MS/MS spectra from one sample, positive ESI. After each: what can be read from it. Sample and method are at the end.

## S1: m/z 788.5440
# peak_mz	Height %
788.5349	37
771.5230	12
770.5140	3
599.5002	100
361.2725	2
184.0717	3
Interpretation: PG 36:4, C42H75O10P, [M+NH4]+; phosphatidylglycerol (or its isomer BMP) by its class-specific fragments. Elutes at 5.1 min.
Peak assignments: 771.5230 C42H76O10P+ (loss of NH3) | 599.5002 C39H67O4+

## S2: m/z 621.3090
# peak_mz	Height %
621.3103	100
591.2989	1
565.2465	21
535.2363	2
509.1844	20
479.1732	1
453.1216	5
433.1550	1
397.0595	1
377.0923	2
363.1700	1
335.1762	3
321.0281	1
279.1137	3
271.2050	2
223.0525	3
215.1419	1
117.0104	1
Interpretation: Likely formula C33H50O7P2 ([M+H]+, ion C33H51O7P2+). (p = 0.91). Elutes at 4.9 min.
Possible structures for C33H50O7P2 [M+H]+ (probability): CC(C)(C)c1ccc(OP2OCC3(CO2)COP(=O)(Oc2ccc(C(C)(C)C)cc2C(C)(C)C)OC3)c(C(C)(C)C)c1 (0.30) | CC(C)(C)c1ccc(OP2(=O)OCC3(CO2)COP(=O)(c2ccc(C(C)(C)C)cc2C(C)(C)C)OC3)c(C(C)(C)C)c1 (in silico) (0.04) | something else (0.66)
Peak assignments: 621.3103 precursor | 591.2989 C32H49O6P2+ (loss of CH2O) | 565.2465 C29H43O7P2+ (loss of C4H8) | 535.2363 C28H41O6P2+ (loss of C5H10O) | 509.1844 C25H35O7P2+ | 453.1216 C21H27O7P2+ | 433.1550 C19H31O7P2+ | 397.0595 C17H19O7P2+ | 377.0923 C15H23O7P2+ | 321.0281 C11H15O7P2+ | 271.2050 C19H27O+ | 223.0525 C11H12O3P+

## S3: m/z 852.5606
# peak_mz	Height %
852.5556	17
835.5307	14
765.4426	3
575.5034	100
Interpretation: Likely formula C43H79O13P ([M+NH4]+, ion C43H83NO13P+). (p = 0.97). Elutes at 5.2 min.
Peak assignments: 852.5556 precursor | 835.5307 C43H80O13P+ (loss of NH3) | 575.5034 C37H67O4+

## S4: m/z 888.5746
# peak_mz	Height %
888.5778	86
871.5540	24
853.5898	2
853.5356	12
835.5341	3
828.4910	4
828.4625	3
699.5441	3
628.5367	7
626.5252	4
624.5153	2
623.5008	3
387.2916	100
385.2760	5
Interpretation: Likely formula C50H79O10P ([M+NH4]+, ion C50H83NO10P+). (p = 0.90). Elutes at 5.3 min.
Peak assignments: 888.5778 precursor | 871.5540 C50H80O10P+ (loss of NH3) | 853.5356 C50H78O9P+ (loss of H2O + NH3) | 626.5252 C37H73NO4P+ | 387.2916 C25H39O3+ | 385.2760 C25H37O3+

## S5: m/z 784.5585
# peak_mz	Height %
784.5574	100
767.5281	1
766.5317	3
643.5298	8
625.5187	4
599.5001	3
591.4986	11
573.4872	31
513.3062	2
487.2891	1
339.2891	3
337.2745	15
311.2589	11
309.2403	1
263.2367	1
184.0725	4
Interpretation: Unknown. Elutes at 4.9 min.

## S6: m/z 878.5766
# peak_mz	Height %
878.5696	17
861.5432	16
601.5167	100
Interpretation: Likely formula C45H81O13P ([M+NH4]+, ion C45H85NO13P+). (p = 0.95). Elutes at 5.3 min.
Peak assignments: 878.5696 precursor | 601.5167 C39H69O4+

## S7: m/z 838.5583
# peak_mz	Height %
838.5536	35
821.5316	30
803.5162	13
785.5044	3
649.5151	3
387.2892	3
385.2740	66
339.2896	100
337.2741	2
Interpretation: Ion formula probably C46H81NO10P+. Elutes at 5.0 min.
Peak assignments: 838.5536 precursor | 821.5316 C46H78O10P+ (loss of NH3) | 339.2896 C21H39O3+

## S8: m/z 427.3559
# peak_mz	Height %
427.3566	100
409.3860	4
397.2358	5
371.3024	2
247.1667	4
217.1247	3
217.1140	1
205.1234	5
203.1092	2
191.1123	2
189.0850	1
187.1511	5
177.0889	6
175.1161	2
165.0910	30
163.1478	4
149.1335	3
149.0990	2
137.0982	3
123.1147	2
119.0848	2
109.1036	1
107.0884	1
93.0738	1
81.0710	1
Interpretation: Likely formula C29H46O2 ([M+H]+, ion C29H47O2+). (p = 0.94). Elutes at 5.2 min.
Possible structures for C29H46O2 [M+H]+ (probability): CC(C)=CCCC(C)=CCCC(C)CCCC1(C)CCc2c(C)c(O)c(C)c(C)c2O1 (0.30) | C=CC(C(C)CCC=C(C)CCCC(C)C)C1(C)CCc2c(C)c(O)c(C)c(C)c2O1 (0.14) | Cc1c(C)c2c(c(C)c1O)CCC(C)(CCCC(C)CC=CC(C)C=CCC(C)C)O2 (0.10) | something else (0.46)
Peak assignments: 427.3566 precursor | 205.1234 C13H17O2+ | 165.0910 C10H13O2+ | 163.1478 C12H19+ | 149.1335 C11H17+ | 119.0848 C9H11+

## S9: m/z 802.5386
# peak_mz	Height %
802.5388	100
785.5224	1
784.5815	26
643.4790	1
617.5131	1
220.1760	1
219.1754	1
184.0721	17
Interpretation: Lipid: PC 38:8 (C46H76NO8P, [M+H]+). Sum composition; the individual chains are not resolved. Elutes at 5.2 min.
Peak assignments: 802.5388 precursor | 219.1754 C15H23O+ | 184.0721 C9H12O4+•

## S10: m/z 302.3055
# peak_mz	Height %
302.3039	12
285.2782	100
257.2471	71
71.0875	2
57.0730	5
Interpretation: Ion formula C18H40NO2+; adduct and structure open. (p = 1.00). Elutes at 5.1 min.
Peak assignments: 302.3039 precursor | 285.2782 C18H37O2+ (loss of NH3) | 257.2471 C16H33O2+ (loss of C2H7N)

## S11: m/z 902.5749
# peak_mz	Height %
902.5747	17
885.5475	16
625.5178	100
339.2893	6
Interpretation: Likely formula C47H81O13P ([M+NH4]+, ion C47H85NO13P+). Class: Glycerophospholipids. (p = 1.00). Elutes at 5.3 min.
Peak assignments: 902.5747 precursor | 885.5475 C47H82O13P+ (loss of NH3) | 339.2893 C21H39O3+

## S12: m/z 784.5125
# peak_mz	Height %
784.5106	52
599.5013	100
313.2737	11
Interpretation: Ion formula C42H75NO10P+; adduct and structure open. Class: Glycerophospholipids. (p = 1.00). Elutes at 5.2 min.
Peak assignments: 784.5106 precursor | 599.5013 C39H67O4+ | 313.2737 C19H37O3+

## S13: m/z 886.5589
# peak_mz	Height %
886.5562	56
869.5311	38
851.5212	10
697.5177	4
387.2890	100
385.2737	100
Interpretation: Likely formula C50H77O10P ([M+NH4]+, ion C50H81NO10P+). Class: Glycerophospholipids. (p = 0.98). Elutes at 4.8 min.
Peak assignments: 886.5562 precursor | 869.5311 C50H78O10P+ (loss of NH3) | 851.5212 C50H76O9P+ (loss of H2O + NH3) | 387.2890 C25H39O3+

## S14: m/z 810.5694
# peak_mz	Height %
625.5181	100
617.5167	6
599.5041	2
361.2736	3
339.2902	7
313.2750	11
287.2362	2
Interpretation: Not annotated. Elutes at 5.3 min.

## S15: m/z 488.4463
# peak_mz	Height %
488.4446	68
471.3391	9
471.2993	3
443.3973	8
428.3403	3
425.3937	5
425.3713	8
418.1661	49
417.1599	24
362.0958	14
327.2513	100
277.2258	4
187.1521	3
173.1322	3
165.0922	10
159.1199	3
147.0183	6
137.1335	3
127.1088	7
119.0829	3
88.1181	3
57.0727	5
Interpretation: No confident match or formula. Elutes at 5.1 min.

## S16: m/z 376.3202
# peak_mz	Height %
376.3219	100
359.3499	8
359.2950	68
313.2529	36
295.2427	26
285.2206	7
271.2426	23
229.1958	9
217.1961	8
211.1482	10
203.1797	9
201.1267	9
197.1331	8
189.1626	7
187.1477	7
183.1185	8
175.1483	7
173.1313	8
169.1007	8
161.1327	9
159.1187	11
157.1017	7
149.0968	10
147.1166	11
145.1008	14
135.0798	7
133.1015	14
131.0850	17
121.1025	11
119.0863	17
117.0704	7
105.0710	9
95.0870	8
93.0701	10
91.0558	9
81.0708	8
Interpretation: Level 4: C24H42NO2+. Elutes at 4.8 min.
Peak assignments: 376.3219 precursor | 359.2950 C24H39O2+ (loss of NH3) | 313.2529 C22H33O+ (loss of C2H9NO) | 295.2427 C22H31+ (loss of C2H11NO2) | 271.2426 C20H31+ | 229.1958 C17H25+ | 217.1961 C16H25+ | 203.1797 C15H23+ | 201.1267 C14H17O+ | 197.1331 C15H17+ | 187.1477 C14H19+ | 175.1483 C13H19+ | 169.1007 C13H13+ | 161.1327 C12H17+ | 157.1017 C12H13+ | 149.0968 C10H13O+ | 147.1166 C11H15+ | 145.1008 C11H13+ | 135.0798 C9H11O+ | 133.1015 C10H13+ | 131.0850 C10H11+ | 119.0863 C9H11+ | 117.0704 C9H9+ | 105.0710 C8H9+ | 93.0701 C7H9+ | 81.0708 C6H9+

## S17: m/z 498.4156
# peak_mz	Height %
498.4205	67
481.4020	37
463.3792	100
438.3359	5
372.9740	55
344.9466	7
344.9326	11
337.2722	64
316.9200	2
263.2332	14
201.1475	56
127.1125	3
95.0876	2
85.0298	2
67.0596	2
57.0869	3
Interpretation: Lipid: DG 8:0_18:2 (C29H52O5, [M+NH4]+). Elutes at 5.0 min.
Peak assignments: 498.4205 precursor | 463.3792 C29H51O4+ (loss of H2O + NH3) | 337.2722 C21H37O3+ | 201.1475 C11H21O3+

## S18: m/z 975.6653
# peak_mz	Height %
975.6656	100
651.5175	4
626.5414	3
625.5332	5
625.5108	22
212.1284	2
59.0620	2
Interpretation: Unknown. Elutes at 5.3 min.

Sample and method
Run type: pooled QC
Method: positive mode
Study: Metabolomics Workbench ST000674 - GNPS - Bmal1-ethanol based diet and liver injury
